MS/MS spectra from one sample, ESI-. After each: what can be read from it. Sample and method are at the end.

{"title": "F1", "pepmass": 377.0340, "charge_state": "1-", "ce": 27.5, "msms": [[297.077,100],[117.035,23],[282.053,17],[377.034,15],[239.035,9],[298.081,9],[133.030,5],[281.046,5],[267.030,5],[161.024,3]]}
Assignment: Likely formula C17H14O8S ([M-H]-, ion C17H13O8S-).
Peaks:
- 377.034 = precursor
- 297.077 = C17H13O5- (loss of SO3)
- 282.053 = C16H10O5-•
- 281.046 = C16H9O5- (loss of CH4O3S)
- 133.030 = C8H5O2-
- 117.035 = C8H5O-

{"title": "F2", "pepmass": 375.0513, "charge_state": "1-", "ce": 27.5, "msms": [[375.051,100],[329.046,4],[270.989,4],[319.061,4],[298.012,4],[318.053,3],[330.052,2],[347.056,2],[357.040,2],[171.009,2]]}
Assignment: The ion is C21H11O7-.
Peaks:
- 375.051 = precursor
- 347.056 = C20H11O6- (loss of CO)
- 319.061 = C19H11O5- (loss of C2O2)
- 318.053 = C19H10O5-•

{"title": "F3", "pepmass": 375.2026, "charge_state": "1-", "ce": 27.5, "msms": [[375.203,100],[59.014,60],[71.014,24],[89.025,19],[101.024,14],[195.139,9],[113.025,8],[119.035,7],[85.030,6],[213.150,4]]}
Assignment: Likely formula C18H32O8 ([M-H]-, ion C18H31O8-).
Peaks:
- 375.203 = precursor
- 213.150 = C12H21O3- (loss of C6H10O5)
- 195.139 = C12H19O2- (loss of C6H12O6)
- 119.035 = C4H7O4-
- 113.025 = C5H5O3-
- 101.024 = C4H5O3-
- 89.025 = C3H5O3-
- 85.030 = C4H5O2-
- 71.014 = C3H3O2-
- 59.014 = C2H3O2-
Structure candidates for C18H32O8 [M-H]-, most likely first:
- O=C(O)CCCCCCCC=CCCOC1OC(CO)C(O)C(O)C1O (25%)
- none of these (75%)

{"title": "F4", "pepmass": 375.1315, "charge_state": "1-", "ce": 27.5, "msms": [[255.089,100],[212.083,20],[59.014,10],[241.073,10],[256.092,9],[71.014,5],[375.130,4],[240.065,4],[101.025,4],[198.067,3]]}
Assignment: Level 2: Riboflavin | C17H20N4O6 | [M-H]- | Cc1cc2nc3c(=O)[nH]c(=O)nc-3n(CC(O)C(O)C(O)CO)c2cc1C.
Peaks:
- 375.130 = precursor
- 255.089 = C13H11N4O2- (*Cn1c2nc(=O)[nH]c(=O)c-2nc2cc(C)c(C)cc21)
- 241.073 = C12H9N4O2- (*n1c2nc(=O)[nH]c(=O)c-2nc2cc(C)c(C)cc21)
- 212.083 = C12H10N3O- (loss of C5H9NO5)
- 198.067 = C11H8N3O- (loss of C6H11NO5)
- 71.014 = C3H3O2-
- 59.014 = C2H3O2-

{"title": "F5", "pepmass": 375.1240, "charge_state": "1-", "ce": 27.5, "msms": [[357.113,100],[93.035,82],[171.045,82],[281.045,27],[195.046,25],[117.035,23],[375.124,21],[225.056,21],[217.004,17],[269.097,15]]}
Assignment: Likely formula C23H20O5 ([M-H]-, ion C23H19O5-).
Peaks:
- 375.124 = precursor
- 357.113 = C23H17O4- (loss of H2O)
- 281.045 = C16H9O5- (loss of C7H10)
- 269.097 = C20H13O- (loss of C3H6O4)
- 225.056 = C14H9O3- (loss of C9H10O2)
- 195.046 = C13H7O2- (loss of C10H12O3)
- 171.045 = C11H7O2-
- 117.035 = C8H5O-
- 93.035 = C6H5O-

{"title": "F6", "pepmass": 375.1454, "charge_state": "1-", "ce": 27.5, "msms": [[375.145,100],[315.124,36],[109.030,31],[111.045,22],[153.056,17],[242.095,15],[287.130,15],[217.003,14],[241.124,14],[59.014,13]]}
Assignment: The ion is C20H23O7-.
Peaks:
- 375.145 = precursor
- 315.124 = C18H19O5- (loss of C2H4O2)
- 287.130 = C17H19O4- (loss of C3H4O3)
- 242.095 = C15H14O3-•
- 241.124 = C16H17O2- (loss of C4H6O5)
- 153.056 = C8H9O3-
- 111.045 = C6H7O2-
- 109.030 = C6H5O2-
- 59.014 = C2H3O2-

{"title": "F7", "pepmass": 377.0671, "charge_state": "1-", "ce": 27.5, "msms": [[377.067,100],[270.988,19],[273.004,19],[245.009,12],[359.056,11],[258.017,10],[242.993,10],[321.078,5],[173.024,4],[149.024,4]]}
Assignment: Tentative composition C21H13O7-.
Peaks:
- 377.067 = precursor
- 359.056 = C21H11O6- (loss of H2O)
- 321.078 = C19H13O5- (loss of C2O2)
- 149.024 = C8H5O3-

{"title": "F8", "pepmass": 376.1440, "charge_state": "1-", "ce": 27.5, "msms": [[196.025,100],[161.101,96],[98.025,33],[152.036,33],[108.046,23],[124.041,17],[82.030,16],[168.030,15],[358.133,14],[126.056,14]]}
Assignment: Best formula C16H27NO7S as [M-H]-; not identified further.
Peaks:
- 358.133 = C16H24NO6S- (loss of H2O)
- 196.025 = C8H6NO5- (loss of C8H20O2S)
- 168.030 = C7H6NO4-
- 161.101 = C8H17OS-
- 152.036 = C7H6NO3-
- 126.056 = C6H8NO2-
- 124.041 = C6H6NO2-
- 108.046 = C6H6NO-
- 98.025 = C4H4NO2-
- 82.030 = C4H4NO-

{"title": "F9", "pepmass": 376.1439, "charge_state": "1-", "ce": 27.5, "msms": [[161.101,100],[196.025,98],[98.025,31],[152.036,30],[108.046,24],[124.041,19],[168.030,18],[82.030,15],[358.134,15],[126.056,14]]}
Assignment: Ion C16H26NO7S-; neutral C16H27NO7S, RDBE 4; structure open.
Peaks:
- 358.134 = C16H24NO6S- (loss of H2O)
- 196.025 = C8H6NO5- (loss of C8H20O2S)
- 168.030 = C7H6NO4-
- 161.101 = C8H17OS-
- 152.036 = C7H6NO3-
- 126.056 = C6H8NO2-
- 124.041 = C6H6NO2-
- 108.046 = C6H6NO-
- 98.025 = C4H4NO2-
- 82.030 = C4H4NO-

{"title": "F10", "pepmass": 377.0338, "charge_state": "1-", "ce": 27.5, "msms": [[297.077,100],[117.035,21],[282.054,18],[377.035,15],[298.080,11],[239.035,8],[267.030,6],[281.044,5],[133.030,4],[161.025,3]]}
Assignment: Likely formula C17H14O8S ([M-H]-, ion C17H13O8S-).
Peaks:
- 377.035 = precursor
- 297.077 = C17H13O5- (loss of SO3)
- 282.054 = C16H10O5-•
- 133.030 = C8H5O2-
- 117.035 = C8H5O-

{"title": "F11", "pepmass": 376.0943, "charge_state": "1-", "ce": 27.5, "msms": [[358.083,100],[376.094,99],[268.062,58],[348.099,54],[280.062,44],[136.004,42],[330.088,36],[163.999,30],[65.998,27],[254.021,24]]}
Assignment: The ion is C20H14N3O5-.
Peaks:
- 376.094 = precursor
- 358.083 = C20H12N3O4- (loss of H2O)
- 348.099 = C19H14N3O4- (loss of CO)
- 330.088 = C19H12N3O3- (loss of CH2O2)
- 280.062 = C16H10NO4- (loss of C4H4N2O)
- 268.062 = C15H10NO4- (loss of C5H4N2O)
- 65.998 = C3NO-

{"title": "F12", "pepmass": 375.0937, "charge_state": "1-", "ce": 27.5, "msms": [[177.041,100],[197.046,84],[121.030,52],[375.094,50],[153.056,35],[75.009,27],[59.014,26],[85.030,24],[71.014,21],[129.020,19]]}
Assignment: The ion is C15H19O11-.
Peaks:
- 375.094 = precursor
- 197.046 = C9H9O5- (loss of C6H10O6)
- 177.041 = C6H9O6- (loss of C9H10O5)
- 153.056 = C8H9O3-
- 129.020 = C5H5O4-
- 121.030 = C7H5O2-
- 85.030 = C4H5O2-
- 75.009 = C2H3O3-
- 71.014 = C3H3O2-
- 59.014 = C2H3O2-

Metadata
Study organism: Scutellaria barbata
Acquired on: Q Exactive
Study: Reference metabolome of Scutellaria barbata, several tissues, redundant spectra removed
